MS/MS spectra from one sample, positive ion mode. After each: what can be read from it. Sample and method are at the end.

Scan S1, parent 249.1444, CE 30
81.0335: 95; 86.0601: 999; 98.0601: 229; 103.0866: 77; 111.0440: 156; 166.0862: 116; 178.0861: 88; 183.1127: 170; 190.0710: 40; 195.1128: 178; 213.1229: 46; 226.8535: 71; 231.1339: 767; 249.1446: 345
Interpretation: Ion C10H21N2O5+, likely [M+H]+ of C10H20N2O5; structure open. (p = 0.96).
Assigned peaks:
- 81.0335 C5H5O+
- 86.0601 C4H8NO+
- 98.0601 C5H8NO+
- 103.0866 C4H11N2O+
- 111.0440 C6H7O2+
- 166.0862 C9H12NO2+ (loss of CH9NO3)
- 178.0861 C10H12NO2+ (loss of H9NO3)
- 183.1127 C9H15N2O2+ (loss of CH6O3)
- 195.1128 C10H15N2O2+ (loss of 3 H2O)
- 213.1229 C10H17N2O3+ (loss of 2 H2O)
- 231.1339 C10H19N2O4+ (loss of H2O)
- 249.1446 precursor

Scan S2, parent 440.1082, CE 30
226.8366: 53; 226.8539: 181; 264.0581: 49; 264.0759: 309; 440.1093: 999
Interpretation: Ion formula C18H24ClNNaO8+; adduct and structure open. Another ion of the same compound would help confirm this. (p = 0.97).
Assigned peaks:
- 264.0581 C17H11ClN+
- 264.0759 C12H16ClNNaO2+
- 440.1093 precursor

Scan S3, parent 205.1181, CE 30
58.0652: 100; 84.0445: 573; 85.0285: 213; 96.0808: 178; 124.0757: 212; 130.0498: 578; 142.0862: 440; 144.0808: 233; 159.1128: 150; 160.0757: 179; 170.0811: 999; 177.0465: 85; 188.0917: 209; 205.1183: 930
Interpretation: Ion formula C8H17N2O4+; adduct and structure open. Class: Carboxylic acids and derivatives. (p = 1.00).
Assigned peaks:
- 58.0652 C3H8N+
- 84.0445 C4H6NO+
- 85.0285 C4H5O2+
- 96.0808 C6H10N+
- 124.0757 C7H10NO+ (loss of CH7NO3)
- 130.0498 C5H8NO3+ (loss of C3H9NO)
- 142.0862 C7H12NO2+ (loss of CH5NO2)
- 159.1128 C7H15N2O2+ (loss of CH2O2)
- 170.0811 C8H12NO3+ (loss of H2O + NH3)
- 188.0917 C8H14NO4+ (loss of NH3)
- 205.1183 precursor

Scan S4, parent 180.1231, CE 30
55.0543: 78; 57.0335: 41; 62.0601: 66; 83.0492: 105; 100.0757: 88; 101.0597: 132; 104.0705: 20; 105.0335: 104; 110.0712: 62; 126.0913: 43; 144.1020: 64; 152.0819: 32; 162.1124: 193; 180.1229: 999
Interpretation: Ion C7H18NO4+, likely [M+H]+ of C7H17NO4; structure open. (p = 0.83).
Assigned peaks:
- 55.0543 C4H7+
- 57.0335 C3H5O+
- 62.0601 C2H8NO+
- 83.0492 C5H7O+ (loss of C2H11NO3)
- 100.0757 C5H10NO+ (loss of C2H8O3)
- 101.0597 C5H9O2+ (loss of C2H9NO2)
- 104.0705 C4H10NO2+ (loss of C3H8O2)
- 126.0913 C7H12NO+ (loss of 3 H2O)
- 144.1020 C7H14NO2+ (loss of 2 H2O)
- 162.1124 C7H16NO3+ (loss of H2O)
- 180.1229 precursor

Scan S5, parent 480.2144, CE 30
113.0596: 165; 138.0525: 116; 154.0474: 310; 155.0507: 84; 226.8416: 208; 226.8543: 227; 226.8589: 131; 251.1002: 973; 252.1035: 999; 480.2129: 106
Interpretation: Not annotated.

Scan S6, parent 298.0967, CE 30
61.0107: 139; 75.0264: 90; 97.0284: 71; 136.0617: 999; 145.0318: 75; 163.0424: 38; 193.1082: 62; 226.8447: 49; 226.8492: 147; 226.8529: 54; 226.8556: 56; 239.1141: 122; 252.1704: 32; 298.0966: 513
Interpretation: [M+H]+ of C11H15N5O3S. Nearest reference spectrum 5'-methylthioadenosine, CSCC1OC(n2cnc3c(N)ncnc32)C(O)C1O; the fit is partial, so an isomer is as likely. Class: 5-deoxyribonucleosides. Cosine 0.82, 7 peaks.
Assigned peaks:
- 61.0107 C2H5S+
- 75.0264 C3H7S+
- 97.0284 C5H5O2+
- 136.0617 C5H6N5+
- 145.0318 C6H9O2S+
- 163.0424 C6H11O3S+
- 298.0966 precursor

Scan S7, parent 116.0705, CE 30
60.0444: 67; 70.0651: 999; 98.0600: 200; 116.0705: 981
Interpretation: Ion formula C5H10NO2+; adduct and structure open. Class: Carboxylic acids and derivatives. Possibly formed in the source. (p = 1.00).
Assigned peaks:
- 60.0444 C2H6NO+ (loss of C3H4O)
- 70.0651 C4H8N+ (loss of CH2O2)
- 98.0600 C5H8NO+ (loss of H2O)
- 116.0705 precursor

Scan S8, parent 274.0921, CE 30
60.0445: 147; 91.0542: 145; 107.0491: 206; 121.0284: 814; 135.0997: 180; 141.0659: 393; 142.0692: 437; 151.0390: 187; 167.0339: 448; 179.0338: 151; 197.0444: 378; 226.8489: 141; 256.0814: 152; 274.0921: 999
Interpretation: Ion formula C11H16NO7+; adduct and structure open. (p = 0.99).
Assigned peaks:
- 60.0445 C2H6NO+
- 91.0542 C7H7+
- 107.0491 C7H7O+
- 121.0284 C7H5O2+
- 151.0390 C8H7O3+
- 167.0339 C8H7O4+
- 179.0338 C9H7O4+ (loss of C2H9NO3)
- 197.0444 C9H9O5+ (loss of C2H7NO2)
- 256.0814 C11H14NO6+ (loss of H2O)
- 274.0921 precursor
Candidates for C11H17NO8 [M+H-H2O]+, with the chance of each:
- 5-N-Acetyl-2-deoxy-2,3-didehydro-neuraminic acid, CC(=O)NC1C(O)C=C(C(=O)O)OC1C(O)C(O)CO 0.47
- something else 0.53

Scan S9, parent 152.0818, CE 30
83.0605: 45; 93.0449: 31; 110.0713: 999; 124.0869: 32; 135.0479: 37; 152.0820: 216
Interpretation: Ion formula C7H10N3O+; adduct and structure open. Possibly formed in the source. (p = 1.00).
Assigned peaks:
- 83.0605 C4H7N2+ (loss of C3H3NO)
- 110.0713 C5H8N3+ (loss of C2H2O)
- 152.0820 precursor

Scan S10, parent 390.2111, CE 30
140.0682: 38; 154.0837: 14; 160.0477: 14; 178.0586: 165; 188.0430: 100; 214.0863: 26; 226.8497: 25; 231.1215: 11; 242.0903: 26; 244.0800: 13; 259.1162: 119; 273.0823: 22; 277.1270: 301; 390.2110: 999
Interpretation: Ion C17H29N5NaO4+, likely [M+Na]+ of C17H29N5O4; structure open. (p = 0.99).
Assigned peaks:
- 140.0682 C5H11NNaO2+
- 154.0837 C6H13NNaO2+
- 160.0477 C6H7N3NaO+
- 178.0586 C6H9N3NaO2+
- 188.0430 C7H7N3NaO2+
- 214.0863 C13H12NO2+
- 242.0903 C11H13N3NaO2+
- 244.0800 C9H11N5NaO2+
- 259.1162 C11H16N4NaO2+
- 277.1270 C11H18N4NaO3+
- 390.2110 precursor
Candidates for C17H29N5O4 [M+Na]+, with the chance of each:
- CC(C)CC(NC(=O)C(Cc1cnc[nH]1)NC(=O)C(N)C(C)C)C(=O)O 0.09
- CCC(C)C(NC(=O)C(Cc1cnc[nH]1)NC(=O)C(N)C(C)C)C(=O)O 0.07
- something else 0.84

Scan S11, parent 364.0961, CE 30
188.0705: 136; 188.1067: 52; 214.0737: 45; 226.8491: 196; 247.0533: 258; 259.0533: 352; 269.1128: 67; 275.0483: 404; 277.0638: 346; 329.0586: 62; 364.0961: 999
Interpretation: Tentative composition C16H18N3O5S+. (p = 0.51).
Assigned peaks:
- 188.0705 C11H10NO2+
- 188.1067 C12H14NO+
- 247.0533 C12H11N2O2S+
- 259.0533 C13H11N2O2S+
- 275.0483 C13H11N2O3S+ (loss of C3H7NO2)
- 277.0638 C13H13N2O3S+ (loss of C3H5NO2)
- 329.0586 C16H13N2O4S+ (loss of H2O + NH3)
- 364.0961 precursor

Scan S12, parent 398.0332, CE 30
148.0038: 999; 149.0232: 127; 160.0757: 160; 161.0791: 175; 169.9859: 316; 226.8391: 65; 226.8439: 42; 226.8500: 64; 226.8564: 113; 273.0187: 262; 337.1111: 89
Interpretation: No confident match or formula.
